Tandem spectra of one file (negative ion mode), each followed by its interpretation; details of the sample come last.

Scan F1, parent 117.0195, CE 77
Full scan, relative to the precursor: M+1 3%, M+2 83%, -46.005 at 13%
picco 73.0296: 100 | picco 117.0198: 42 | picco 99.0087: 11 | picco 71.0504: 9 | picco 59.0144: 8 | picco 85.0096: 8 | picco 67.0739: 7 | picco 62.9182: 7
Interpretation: The ion is C4H5O4-. Elutes at 8.3 min.
Peaks: 59.0144 C2H3O2- (loss of C2H2O2) | 73.0296 C3H5O2- (loss of CO2) | 99.0087 C4H3O3- (loss of H2O) | 117.0198 precursor

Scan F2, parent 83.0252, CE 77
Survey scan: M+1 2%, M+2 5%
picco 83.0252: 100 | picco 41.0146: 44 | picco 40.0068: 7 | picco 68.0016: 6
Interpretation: Likely formula C3H4N2O ([M-H]-, ion C3H3N2O-). Elutes at 8.5 min.
Structure candidates for C3H4N2O [M-H]-, most likely first: 43% N-cyanoacetamide, CC(=O)NC#N | 57% none of these
Peaks: 68.0016 C2N2O-• | 83.0252 precursor

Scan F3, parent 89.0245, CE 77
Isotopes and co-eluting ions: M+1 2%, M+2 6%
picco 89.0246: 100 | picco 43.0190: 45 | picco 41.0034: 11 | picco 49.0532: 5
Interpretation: The ion is C3H5O3-. Elutes at 8.7 min.
Peaks: 41.0034 C2HO- (loss of CH4O2) | 43.0190 C2H3O- (loss of CH2O2) | 89.0246 precursor

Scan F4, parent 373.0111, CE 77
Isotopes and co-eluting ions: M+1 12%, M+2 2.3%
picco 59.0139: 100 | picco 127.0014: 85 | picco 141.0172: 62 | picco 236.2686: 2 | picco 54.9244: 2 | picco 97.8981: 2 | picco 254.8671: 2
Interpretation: No annotation. Elutes at 8.8 min.

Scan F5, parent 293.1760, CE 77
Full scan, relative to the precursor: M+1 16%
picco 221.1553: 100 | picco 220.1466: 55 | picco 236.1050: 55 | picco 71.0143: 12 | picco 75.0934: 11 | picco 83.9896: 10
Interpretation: Unassigned. Elutes at 8.7 min.

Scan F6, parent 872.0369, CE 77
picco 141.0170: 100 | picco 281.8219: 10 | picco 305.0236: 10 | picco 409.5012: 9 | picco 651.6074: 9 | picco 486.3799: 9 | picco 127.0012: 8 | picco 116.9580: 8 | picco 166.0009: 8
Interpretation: Unassigned. Elutes at 8.9 min.

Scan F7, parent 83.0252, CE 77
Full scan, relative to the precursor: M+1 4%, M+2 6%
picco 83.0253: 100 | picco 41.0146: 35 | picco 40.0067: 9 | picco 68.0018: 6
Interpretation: Likely formula C3H4N2O ([M-H]-, ion C3H3N2O-). Elutes at 8.5 min.
Structure candidates for C3H4N2O [M-H]-, most likely first: 43% N-cyanoacetamide, CC(=O)NC#N | 57% none of these
Peaks: 68.0018 C2N2O-• | 83.0253 precursor

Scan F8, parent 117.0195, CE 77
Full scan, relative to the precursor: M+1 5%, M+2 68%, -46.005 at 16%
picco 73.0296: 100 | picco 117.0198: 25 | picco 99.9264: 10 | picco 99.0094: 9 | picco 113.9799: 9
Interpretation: The ion is C4H5O4-. Elutes at 8.5 min.
Peaks: 73.0296 C3H5O2- (loss of CO2) | 99.0094 C4H3O3- (loss of H2O) | 117.0198 precursor

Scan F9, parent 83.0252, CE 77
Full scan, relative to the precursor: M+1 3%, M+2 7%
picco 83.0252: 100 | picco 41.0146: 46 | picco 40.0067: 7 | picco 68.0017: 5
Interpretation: Likely formula C3H4N2O ([M-H]-, ion C3H3N2O-). Elutes at 8.7 min.
Structure candidates for C3H4N2O [M-H]-, most likely first: 43% N-cyanoacetamide, CC(=O)NC#N | 57% none of these
Peaks: 68.0017 C2N2O-• | 83.0252 precursor

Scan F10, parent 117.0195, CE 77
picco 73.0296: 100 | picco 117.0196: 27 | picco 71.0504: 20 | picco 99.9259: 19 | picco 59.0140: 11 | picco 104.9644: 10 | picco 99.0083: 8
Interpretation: Likely formula C4H6O4 ([M-H]-, ion C4H5O4-). Elutes at 8.7 min.
Structure candidates for C4H6O4 [M-H]-, most likely first: 22% Succinic acid, O=C(O)CCC(=O)O | 3% Methylmalonic acid, CC(C(=O)O)C(=O)O | 75% none of these
Peaks: 59.0140 C2H3O2- (loss of C2H2O2) | 73.0296 C3H5O2- (loss of CO2) | 99.0083 C4H3O3- (loss of H2O) | 117.0196 precursor

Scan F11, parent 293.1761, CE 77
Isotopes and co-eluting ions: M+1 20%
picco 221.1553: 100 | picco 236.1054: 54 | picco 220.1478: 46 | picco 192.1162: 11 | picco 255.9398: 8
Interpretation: Precursor ion composition C17H25O4-; no structure assigned. Elutes at 8.4 min.
Peaks: 192.1162 C12H16O2-• | 220.1478 C14H20O2-• | 221.1553 C14H21O2- (loss of C3H4O2) | 236.1054 C13H16O4-•

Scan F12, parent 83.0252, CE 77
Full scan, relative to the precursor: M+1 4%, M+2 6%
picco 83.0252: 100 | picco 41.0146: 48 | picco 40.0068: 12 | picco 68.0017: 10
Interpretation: Likely formula C3H4N2O ([M-H]-, ion C3H3N2O-). Elutes at 8.6 min.
Structure candidates for C3H4N2O [M-H]-, most likely first: 43% N-cyanoacetamide, CC(=O)NC#N | 57% none of these
Peaks: 68.0017 C2N2O-• | 83.0252 precursor

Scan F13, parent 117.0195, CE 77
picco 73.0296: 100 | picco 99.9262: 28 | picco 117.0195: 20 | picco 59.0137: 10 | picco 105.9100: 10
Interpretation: The ion is C4H5O4-. Elutes at 8.8 min.
Peaks: 59.0137 C2H3O2- (loss of C2H2O2) | 73.0296 C3H5O2- (loss of CO2) | 117.0195 precursor

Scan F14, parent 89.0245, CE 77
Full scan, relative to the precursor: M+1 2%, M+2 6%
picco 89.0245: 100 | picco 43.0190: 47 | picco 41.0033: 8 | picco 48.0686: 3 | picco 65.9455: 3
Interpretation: The ion is C3H5O3-. Elutes at 8.4 min.
Peaks: 41.0033 C2HO- (loss of CH4O2) | 43.0190 C2H3O- (loss of CH2O2) | 89.0245 precursor

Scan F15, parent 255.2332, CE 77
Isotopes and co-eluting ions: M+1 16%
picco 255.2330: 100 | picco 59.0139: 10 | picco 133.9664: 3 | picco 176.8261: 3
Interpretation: The ion is C16H31O2-. Elutes at 8.4 min.
Structure candidates for C16H32O2 [M-H]-, most likely first: 10% tetradecan-2-yl acetate, CCCCCCCCCCCCC(C)OC(C)=O | 5% Tetradecyl acetate, CCCCCCCCCCCCCCOC(C)=O | 5% tetradecan-6-yl acetate, CCCCCCCCC(CCCCC)OC(C)=O | 4% tetradecan-7-yl acetate, CCCCCCCC(CCCCCC)OC(C)=O | 76% none of these
Peaks: 59.0139 C2H3O2- | 255.2330 precursor

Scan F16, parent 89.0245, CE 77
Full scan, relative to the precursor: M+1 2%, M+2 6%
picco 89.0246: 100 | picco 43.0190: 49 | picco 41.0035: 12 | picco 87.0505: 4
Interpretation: The ion is C3H5O3-. Elutes at 8.5 min.
Peaks: 41.0035 C2HO- (loss of CH4O2) | 43.0190 C2H3O- (loss of CH2O2) | 89.0246 precursor

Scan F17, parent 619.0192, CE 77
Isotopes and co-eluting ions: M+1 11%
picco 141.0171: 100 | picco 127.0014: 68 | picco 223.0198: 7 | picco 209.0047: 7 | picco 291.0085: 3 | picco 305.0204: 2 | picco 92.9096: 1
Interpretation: Best formula C15H19F3N2O19S as [M-H]-; not identified further. Elutes at 8.8 min.
Peaks: 127.0014 C3H2F3O2- | 141.0171 C4H4F3O2-

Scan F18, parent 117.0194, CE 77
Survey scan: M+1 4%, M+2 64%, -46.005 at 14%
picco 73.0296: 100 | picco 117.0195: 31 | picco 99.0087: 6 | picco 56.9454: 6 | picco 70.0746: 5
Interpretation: The ion is C4H5O4-. Elutes at 8.4 min.
Peaks: 73.0296 C3H5O2- (loss of CO2) | 99.0087 C4H3O3- (loss of H2O) | 117.0195 precursor

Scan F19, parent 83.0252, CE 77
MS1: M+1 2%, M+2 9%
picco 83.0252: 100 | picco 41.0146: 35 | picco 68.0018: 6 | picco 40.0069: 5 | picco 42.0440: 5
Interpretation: Likely formula C3H4N2O ([M-H]-, ion C3H3N2O-). Elutes at 8.8 min.
Structure candidates for C3H4N2O [M-H]-, most likely first: 43% N-cyanoacetamide, CC(=O)NC#N | 57% none of these
Peaks: 68.0018 C2N2O-• | 83.0252 precursor

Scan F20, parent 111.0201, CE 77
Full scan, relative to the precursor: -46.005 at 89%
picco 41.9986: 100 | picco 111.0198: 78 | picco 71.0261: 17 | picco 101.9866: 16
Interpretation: The ion is C4H3N2O2-. Elutes at 8.8 min.
Peaks: 41.9986 CNO- (loss of C3H3NO) | 111.0198 precursor

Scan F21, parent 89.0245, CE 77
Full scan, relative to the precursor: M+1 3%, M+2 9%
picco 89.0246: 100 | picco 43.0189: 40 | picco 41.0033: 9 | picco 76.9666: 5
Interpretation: The ion is C3H5O3-. Elutes at 8.8 min.
Peaks: 41.0033 C2HO- (loss of CH4O2) | 43.0189 C2H3O- (loss of CH2O2) | 89.0246 precursor

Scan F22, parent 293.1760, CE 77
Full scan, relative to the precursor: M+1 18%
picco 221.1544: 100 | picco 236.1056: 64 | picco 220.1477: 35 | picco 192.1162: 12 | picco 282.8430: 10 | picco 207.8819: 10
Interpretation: Precursor ion composition C17H25O4-; no structure assigned. Elutes at 8.3 min.
Peaks: 192.1162 C12H16O2-• | 220.1477 C14H20O2-• | 221.1544 C14H21O2- (loss of C3H4O2) | 236.1056 C13H16O4-•

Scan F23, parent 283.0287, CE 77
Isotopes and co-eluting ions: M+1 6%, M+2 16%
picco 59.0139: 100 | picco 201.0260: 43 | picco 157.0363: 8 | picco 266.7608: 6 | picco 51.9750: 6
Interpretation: Unassigned. Elutes at 8.8 min.

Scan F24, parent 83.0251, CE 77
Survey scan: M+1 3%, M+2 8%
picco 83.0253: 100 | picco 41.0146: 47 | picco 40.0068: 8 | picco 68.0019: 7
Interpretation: Likely formula C3H4N2O ([M-H]-, ion C3H3N2O-). Elutes at 8.4 min.
Structure candidates for C3H4N2O [M-H]-, most likely first: 43% N-cyanoacetamide, CC(=O)NC#N | 57% none of these
Peaks: 68.0019 C2N2O-• | 83.0253 precursor

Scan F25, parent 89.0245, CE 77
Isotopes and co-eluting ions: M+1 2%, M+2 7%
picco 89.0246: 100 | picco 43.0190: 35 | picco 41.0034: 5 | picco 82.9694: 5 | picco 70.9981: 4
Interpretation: The ion is C3H5O3-. Elutes at 8.6 min.
Peaks: 41.0034 C2HO- (loss of CH4O2) | 43.0190 C2H3O- (loss of CH2O2) | 89.0246 precursor

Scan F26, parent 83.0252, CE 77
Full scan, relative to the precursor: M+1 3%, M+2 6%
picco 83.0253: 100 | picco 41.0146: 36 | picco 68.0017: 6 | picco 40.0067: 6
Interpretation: Likely formula C3H4N2O ([M-H]-, ion C3H3N2O-). Elutes at 8.4 min.
Structure candidates for C3H4N2O [M-H]-, most likely first: 43% N-cyanoacetamide, CC(=O)NC#N | 57% none of these
Peaks: 68.0017 C2N2O-• | 83.0253 precursor

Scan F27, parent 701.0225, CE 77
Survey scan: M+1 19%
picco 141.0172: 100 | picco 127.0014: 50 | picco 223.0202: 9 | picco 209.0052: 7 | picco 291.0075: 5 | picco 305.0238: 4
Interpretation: No annotation. Elutes at 8.9 min.

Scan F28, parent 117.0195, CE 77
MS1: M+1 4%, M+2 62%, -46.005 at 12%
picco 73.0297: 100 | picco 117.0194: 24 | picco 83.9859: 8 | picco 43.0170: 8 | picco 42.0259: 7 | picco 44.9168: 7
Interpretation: The ion is C4H5O4-. Elutes at 8.5 min.
Peaks: 73.0297 C3H5O2- (loss of CO2) | 117.0194 precursor

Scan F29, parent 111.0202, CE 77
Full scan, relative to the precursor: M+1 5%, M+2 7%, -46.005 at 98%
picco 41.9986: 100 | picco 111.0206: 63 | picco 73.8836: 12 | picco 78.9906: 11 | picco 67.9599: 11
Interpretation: The ion is C4H3N2O2-. Elutes at 8.5 min.
Peaks: 41.9986 CNO- (loss of C3H3NO) | 111.0206 precursor

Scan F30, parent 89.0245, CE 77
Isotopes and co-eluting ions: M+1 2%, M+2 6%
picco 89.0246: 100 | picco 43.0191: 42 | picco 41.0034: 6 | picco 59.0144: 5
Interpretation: The ion is C3H5O3-. Elutes at 8.5 min.
Peaks: 41.0034 C2HO- (loss of CH4O2) | 43.0191 C2H3O- (loss of CH2O2) | 59.0144 C2H3O2- (loss of CH2O) | 89.0246 precursor

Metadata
Source: Escherichia coli
Instrument: Thermo Orbitrap Exploris 240
Preparation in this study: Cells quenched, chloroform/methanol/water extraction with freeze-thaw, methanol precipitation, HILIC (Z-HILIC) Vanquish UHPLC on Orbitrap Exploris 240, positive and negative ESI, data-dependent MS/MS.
Sample metadata: dose: 4x MIC; time: 0 h; material: bacterial cell pellet; strain: clinical isolate
Data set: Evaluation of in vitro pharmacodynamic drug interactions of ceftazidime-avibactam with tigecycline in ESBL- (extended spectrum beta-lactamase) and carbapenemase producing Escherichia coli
